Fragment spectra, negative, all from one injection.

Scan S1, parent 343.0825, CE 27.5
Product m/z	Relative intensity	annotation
65.0034	32	C4HO-
110.0011	57
124.0169	17	C6H4O3-•
135.0089	24
136.9881	19
137.9961	18
163.0038	26
164.9831	60
165.9911	44
239.0715	18	C15H11O3-
243.0662	40	C14H11O4-
267.0661	33	C16H11O4- loss of C2H4O3
269.0454	91	C15H9O5- loss of C3H6O2
270.0525	59
312.9996	71
325.0699	21
328.0221	32
343.0831	100	C18H15O7- precursor
Call: Ion formula C18H15O7-; adduct and structure open.

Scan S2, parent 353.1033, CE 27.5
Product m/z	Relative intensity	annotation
69.0875	9
93.0347	22	C6H5O-
117.0348	100	C8H5O-
135.0455	15	C8H7O2-
159.0453	18	C10H7O2-
163.0768	16	C10H11O2-
191.0716	24	C11H11O3-
200.0484	17	C12H8O3-•
201.0557	17	C12H9O3-
205.0869	8	C12H13O3-
211.1131	8
227.0355	11	C13H7O4-
255.0303	11
255.1030	75	C16H15O3- loss of C4H2O3
281.1191	15	C18H17O3- loss of C2O3
297.1136	16	C18H17O4- loss of C2O2
325.1086	21	C19H17O5- loss of CO
353.1033	99	C20H17O6- precursor
Call: Likely formula C20H18O6 ([M-H]-, ion C20H17O6-).

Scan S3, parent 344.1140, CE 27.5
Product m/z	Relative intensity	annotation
67.0190	26	C4H3O-
82.0300	62	C4H4NO-
85.0295	32	C4H5O2-
98.0248	36	C4H4NO2-
99.0455	20	C5H7O2-
100.0406	22	C4H6NO2-
111.0089	20	C5H3O3-
112.0405	31	C5H6NO2-
135.0455	49	C8H7O2-
138.0198	29	C6H4NO3-
145.0663	18	C10H9O-
156.0304	100	C6H6NO4-
178.0512	44	C9H8NO3-
215.0714	49	C13H11O3-
227.0719	27	C14H11O3-
238.0719	34	C11H12NO5-
284.0934	19	C16H14NO4- loss of C2H4O2
344.1132	24	C18H18NO6- precursor
Call: Ion formula C18H18NO6-; adduct and structure open.

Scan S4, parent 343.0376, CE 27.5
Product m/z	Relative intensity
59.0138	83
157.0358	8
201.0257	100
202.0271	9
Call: Not annotated.

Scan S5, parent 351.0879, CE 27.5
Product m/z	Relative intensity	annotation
133.0298	100	C8H5O2-
175.0403	11	C10H7O3-
197.0609	4	C13H9O2-
201.0197	7
215.0714	8	C13H11O3-
249.0559	5	C16H9O3-
263.0714	7	C17H11O3- loss of C3H4O3
279.1029	17	C18H15O3- loss of C2O3
333.0766	5	C20H13O5- loss of H2O
351.0877	81	C20H15O6- precursor
Call: Likely formula C20H16O6 ([M-H]-, ion C20H15O6-).

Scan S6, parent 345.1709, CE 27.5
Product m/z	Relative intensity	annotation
191.0355	1	C10H7O4-
204.0437	1	C11H8O4-•
235.0618	1	C12H11O5-
269.0450	1
271.0977	2	C16H15O4- loss of C4H10O
283.0967	1
285.1133	3	C17H17O4- loss of C3H8O
286.1204	2	C17H18O4-•
297.1123	1
300.1364	1	C18H20O4-•
301.1443	8	C18H21O4- loss of C2H4O
302.1480	1
315.1245	1	C18H19O5- loss of C2H6
327.1601	6	C20H23O4- loss of H2O
329.1387	2
330.1477	1	C19H22O5-•
343.1552	1
345.1708	100	C20H25O5- precursor
Call: Ion formula C20H25O5-; adduct and structure open.

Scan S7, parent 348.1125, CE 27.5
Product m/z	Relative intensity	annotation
80.0506	5	C5H6N-
82.0298	10	C4H4NO-
83.0140	6	C4H3O2-
83.0501	5	C5H7O-
96.0456	7	C5H6NO-
98.0249	28	C4H4NO2-
98.0615	5	C5H8NO-
108.0457	21	C6H6NO-
124.0406	14	C6H6NO2-
126.0563	12	C6H8NO2-
133.0695	100	C6H13OS-
152.0354	24	C7H6NO3-
168.0303	13	C7H6NO4-
170.0461	14	C7H8NO4-
196.0253	95	C8H6NO5-
214.0359	6	C8H8NO6-
330.1022	12	C14H20NO6S- loss of H2O
348.1118	8	C14H22NO7S- precursor
Call: C14H22NO7S- fits the precursor and fragments; [M-H]- of C14H23NO7S. Structure not assigned.

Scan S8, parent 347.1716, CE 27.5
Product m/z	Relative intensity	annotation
59.0139	66	C2H3O2-
71.0139	29	C3H3O2-
85.0296	6	C4H5O2-
89.0246	22	C3H5O3-
101.0246	17	C4H5O3-
113.0246	12	C5H5O3-
119.0352	10	C4H7O4-
167.1080	12	C10H15O2-
185.0456	18	C8H9O5-
185.1190	4	C10H17O3-
347.1714	100	C16H27O8- precursor
Call: Likely formula C16H28O8 ([M-H]-, ion C16H27O8-).

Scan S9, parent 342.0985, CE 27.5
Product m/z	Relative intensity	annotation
58.0298	4	C2H4NO-
65.0033	5	C4HO-
81.0346	7	C5H5O-
98.0249	6	C4H4NO2-
105.0348	9	C7H5O-
126.0199	7	C5H4NO3-
136.9883	7
145.0661	18	C10H9O-
176.0355	100	C9H6NO3-
187.0770	6	C12H11O2-
239.0716	5	C15H11O3-
241.0507	11	C14H9O4-
270.1138	12	C16H16NO3- loss of C2O3
280.0983	7	C17H14NO3- loss of CH2O3
296.0924	4	C17H14NO4- loss of CH2O2
324.0882	17	C18H14NO5- loss of H2O
342.1017	12	C18H16NO6- precursor
Call: Likely formula C18H17NO6 ([M-H]-, ion C18H16NO6-).

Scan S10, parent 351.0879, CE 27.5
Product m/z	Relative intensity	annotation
133.0297	100	C8H5O2-
134.0329	4
175.0403	10	C10H7O3-
197.0607	5	C13H9O2-
201.0196	7
215.0715	8	C13H11O3-
249.0561	5	C16H9O3-
263.0711	6	C17H11O3- loss of C3H4O3
279.1027	15	C18H15O3- loss of C2O3
351.0877	78	C20H15O6- precursor
Call: Likely formula C20H16O6 ([M-H]-, ion C20H15O6-).

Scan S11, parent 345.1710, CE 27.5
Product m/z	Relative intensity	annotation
189.0548	1
225.0926	2	C15H13O2-
240.1153	5	C16H16O2-•
253.0874	4
255.1394	4	C17H19O2- loss of C3H6O3
266.1302	1
267.1026	2	C17H15O3- loss of C3H10O2
268.1105	10	C17H16O3-•
269.0459	3
283.1351	8	C18H19O3- loss of C2H6O2
294.1274	2	C19H18O3-•
297.1123	2
299.1659	1	C19H23O3- loss of CH2O2
301.1445	3	C18H21O4- loss of C2H4O
312.1369	16	C19H20O4-•
313.1413	2
327.1599	4	C20H23O4- loss of H2O
345.1709	100	C20H25O5- precursor
Call: Ion formula C20H25O5-; adduct and structure open.

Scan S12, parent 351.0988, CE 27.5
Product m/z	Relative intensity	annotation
65.0033	3	C4HO-
97.0409	5	C4H5N2O-
98.0249	4	C4H4NO2-
137.0358	51	C6H5N2O2-
165.0066	3
171.0453	7	C11H7O2-
179.0463	22	C8H7N2O3-
189.0067	6
203.0467	4	C10H7N2O3-
226.0867	3	C14H12NO2-
242.0822	3	C14H12NO3-
247.0359	8	C11H7N2O5-
252.0671	5	C15H10NO3- loss of C4H5NO2
269.0452	4	C15H9O5- loss of C4H6N2
270.0771	5	C15H12NO4- loss of C4H3NO
293.0695	3
309.0882	4	C17H13N2O4- loss of C2H2O
351.0986	100	C19H15N2O5- precursor
Call: Ion formula C19H15N2O5-; adduct and structure open.

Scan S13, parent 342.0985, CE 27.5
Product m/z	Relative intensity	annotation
65.0033	8	C4HO-
81.0347	9	C5H5O-
105.0349	7	C7H5O-
136.0043	7
136.9882	9
145.0661	17	C10H9O-
150.0197	7	C7H4NO3-
165.0069	18
176.0355	100	C9H6NO3-
187.0764	7	C12H11O2-
241.0507	12	C14H9O4-
268.0621	14	C15H10NO4- loss of C3H6O2
269.0694	9
270.1137	11	C16H16NO3- loss of C2O3
282.0777	42	C16H12NO4- loss of C2H4O2
310.0719	9	C17H12NO5- loss of CH4O
324.0879	13	C18H14NO5- loss of H2O
342.0984	47	C18H16NO6- precursor
Call: Ion formula C18H16NO6-; adduct and structure open.

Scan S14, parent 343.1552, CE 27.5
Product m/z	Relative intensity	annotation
65.0396	3	C5H5-
81.0347	4	C5H5O-
123.0820	4	C8H11O-
135.0457	2	C8H7O2-
150.0324	5	C8H6O3-•
189.1286	4	C13H17O-
191.0718	8	C11H11O3-
219.0665	2	C12H11O4-
243.1032	2	C15H15O3-
253.1605	7	C18H21O- loss of C2H2O4
271.1329	4
271.1704	2	C18H23O2- loss of C2O3
281.1551	2	C19H21O2- loss of CH2O3
297.1514	3
299.1645	2
315.1606	7	C19H23O4- loss of CO
325.1446	5	C20H21O4- loss of H2O
343.1552	100	C20H23O5- precursor
Call: Ion formula C20H23O5-; adduct and structure open.

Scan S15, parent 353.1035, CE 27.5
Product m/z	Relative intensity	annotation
93.0348	16	C6H5O-
117.0348	88	C8H5O-
135.0456	11	C8H7O2-
159.0453	12	C10H7O2-
163.0768	12	C10H11O2-
191.0716	21	C11H11O3-
200.0481	10	C12H8O3-•
201.0561	9	C12H9O3-
205.0876	6	C12H13O3-
227.0358	8	C13H7O4-
233.0819	12	C13H13O4-
255.0311	11
255.1029	39	C16H15O3- loss of C4H2O3
281.1186	10	C18H17O3- loss of C2O3
297.1134	11	C18H17O4- loss of C2O2
309.0773	6	C18H13O5- loss of C2H4O
325.1086	22	C19H17O5- loss of CO
353.1035	100	C20H17O6- precursor
Call: Likely formula C20H18O6 ([M-H]-, ion C20H17O6-).

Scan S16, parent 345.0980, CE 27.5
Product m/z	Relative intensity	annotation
125.0245	10	C6H5O3-
138.0323	11	C7H6O3-•
153.0194	14	C7H5O4-
165.0196	9	C8H5O4-
165.9909	9
166.0275	10	C8H6O4-•
173.0609	13	C11H9O2-
181.0143	12	C8H5O5-
209.0088	9	C9H5O6-
239.0717	9	C15H11O3-
257.0819	24	C15H13O4- loss of C3H4O3
267.0663	12	C16H11O4- loss of C2H6O3
270.0533	9
285.0768	33	C16H13O5- loss of C2H4O2
295.0608	17	C17H11O5- loss of CH6O2
313.0719	100	C17H13O6- loss of CH4O
314.0749	11
345.0980	66	C18H17O7- precursor
Call: Ion formula C18H17O7-; adduct and structure open.

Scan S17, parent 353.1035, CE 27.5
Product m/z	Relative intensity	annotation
93.0347	11	C6H5O-
117.0348	53	C8H5O-
132.0583	3
159.0454	4	C10H7O2-
163.0766	16	C10H11O2-
177.0917	4
185.0600	3
187.0769	4	C12H11O2-
191.0715	6	C11H11O3-
201.0558	4	C12H9O3-
205.0870	3	C12H13O3-
229.0871	7	C14H13O3-
233.0820	3	C13H13O4-
253.1231	3	C17H17O2- loss of C3O4
255.0298	4
281.1188	9	C18H17O3- loss of C2O3
325.1084	21	C19H17O5- loss of CO
353.1032	100	C20H17O6- precursor
Call: Likely formula C20H18O6 ([M-H]-, ion C20H17O6-).

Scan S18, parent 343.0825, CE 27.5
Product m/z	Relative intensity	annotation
157.0660	9	C11H9O-
170.0375	10	C11H6O2-•
173.0608	17	C11H9O2-
185.0609	7	C12H9O2-
186.0324	6
198.0323	21
203.0716	6	C12H11O3-
213.0559	5	C13H9O3-
214.0273	7
226.0273	18
241.0507	24	C14H9O4-
269.0457	9	C15H9O5- loss of C3H6O2
298.0121	11
313.0356	48	C16H9O7- loss of C2H6
314.0391	5
328.0589	100	C17H12O7-•
329.0625	9
343.0825	16	C18H15O7- precursor
Call: Likely formula C18H16O7 ([M-H]-, ion C18H15O7-).
Possible structures for C18H16O7 [M-H]- (probability): Nevadensin, COc1ccc(-c2cc(=O)c3c(O)c(OC)c(O)c(OC)c3o2)cc1 (0.13) | not listed (0.87)

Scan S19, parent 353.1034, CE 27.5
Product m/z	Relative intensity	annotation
93.0347	12	C6H5O-
117.0348	66	C8H5O-
135.0455	4	C8H7O2-
159.0453	7	C10H7O2-
163.0768	17	C10H11O2-
177.0923	3
191.0716	19	C11H11O3-
201.0557	6	C12H9O3-
205.0868	4	C12H13O3-
227.0357	4	C13H7O4-
229.0870	5	C14H13O3-
233.0821	8	C13H13O4-
255.0302	5
255.1026	13	C16H15O3- loss of C4H2O3
281.1187	8	C18H17O3- loss of C2O3
297.1133	5	C18H17O4- loss of C2O2
325.1083	27	C19H17O5- loss of CO
353.1032	100	C20H17O6- precursor
Call: Likely formula C20H18O6 ([M-H]-, ion C20H17O6-).

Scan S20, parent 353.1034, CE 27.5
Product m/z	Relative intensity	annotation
205.0657	6	C15H9O-
233.0609	26	C16H9O2-
234.0677	10
235.0760	11	C16H11O2-
247.0779	5
261.0554	15	C17H9O3- loss of C3H8O3
263.0708	10	C17H11O3- loss of C3H6O3
265.0872	7	C17H13O3- loss of C3H4O3
291.0663	9	C18H11O4- loss of C2H6O2
293.0822	47	C18H13O4- loss of C2H4O2
294.0871	9
295.0981	8	C18H15O4- loss of C2H2O2
309.1136	6	C19H17O4- loss of CO2
321.0769	100	C19H13O5- loss of CH4O
322.0804	13
323.0923	6	C19H15O5- loss of CH2O
325.1091	7	C19H17O5- loss of CO
353.1028	35	C20H17O6- precursor
Call: Ion formula C20H17O6-; adduct and structure open.

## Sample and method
Study organism: Scutellaria barbata
MS platform: Q Exactive
Project: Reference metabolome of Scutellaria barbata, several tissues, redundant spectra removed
